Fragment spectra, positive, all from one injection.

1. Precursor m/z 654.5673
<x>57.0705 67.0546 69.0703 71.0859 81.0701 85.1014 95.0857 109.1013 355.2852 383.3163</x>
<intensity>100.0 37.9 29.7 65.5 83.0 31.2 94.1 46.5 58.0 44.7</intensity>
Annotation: triacylglycerol; TG 36:1; C39H72O6; [M+NH4]+. Sum composition; the individual chains are not resolved. Elutes at 6.0 min.
Peaks:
- m/z 383.3163 C23H43O4+
- m/z 355.2852 C21H39O4+
- m/z 109.1013 C8H13+
- m/z 95.0857 C7H11+
- m/z 85.1014 C6H13+
- m/z 81.0701 C6H9+
- m/z 71.0859 C5H11+
- m/z 69.0703 C5H9+
- m/z 67.0546 C5H7+
- m/z 57.0705 C4H9+

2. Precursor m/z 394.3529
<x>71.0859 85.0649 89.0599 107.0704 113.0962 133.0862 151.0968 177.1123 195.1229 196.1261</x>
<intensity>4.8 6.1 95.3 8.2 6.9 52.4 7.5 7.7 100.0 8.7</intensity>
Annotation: Likely formula C21H44O5 ([M+NH4]+, ion C21H48NO5+). Likely class: Organooxygen compounds. Elutes at 6.0 min.
Peaks:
- m/z 195.1229 C8H19O5+
- m/z 151.0968 C6H15O4+
- m/z 113.0962 C7H13O+
- m/z 107.0704 C4H11O3+
- m/z 85.0649 C5H9O+
- m/z 71.0859 C5H11+
Candidates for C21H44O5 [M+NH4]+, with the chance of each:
- 2-[2-[2-(2-tridecoxyethoxy)ethoxy]ethoxy]ethanol, CCCCCCCCCCCCCOCCOCCOCCOCCO, p=0.13
- 2-[2-[2-(2-tridecan-7-yloxyethoxy)ethoxy]ethoxy]ethanol, CCCCCCC(CCCCCC)OCCOCCOCCOCCO, p=0.06
- CCCCCCCCCCCC(C)OCCOCCOCCOCCO (in silico), p=0.04
- not listed, p=0.77

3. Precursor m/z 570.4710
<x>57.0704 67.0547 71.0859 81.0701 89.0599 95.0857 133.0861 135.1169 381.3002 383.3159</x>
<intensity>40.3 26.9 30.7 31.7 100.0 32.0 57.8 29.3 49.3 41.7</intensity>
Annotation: [M+NH4]+ of TG 30:1, C33H60O6 (rule-based lipid annotation). Elutes at 6.0 min.
Peaks:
- m/z 383.3159 C23H43O4+
- m/z 381.3002 C23H41O4+
- m/z 135.1169 C10H15+
- m/z 95.0857 C7H11+
- m/z 81.0701 C6H9+
- m/z 71.0859 C5H11+
- m/z 67.0547 C5H7+
- m/z 57.0704 C4H9+

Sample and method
MS platform: Q Exactive
Method: C18 positive mode DDA Q Exactive
Run type: blank
Title: Maternal Infant Mouse Antibiotics
Keywords: antibiotics, milk
Repository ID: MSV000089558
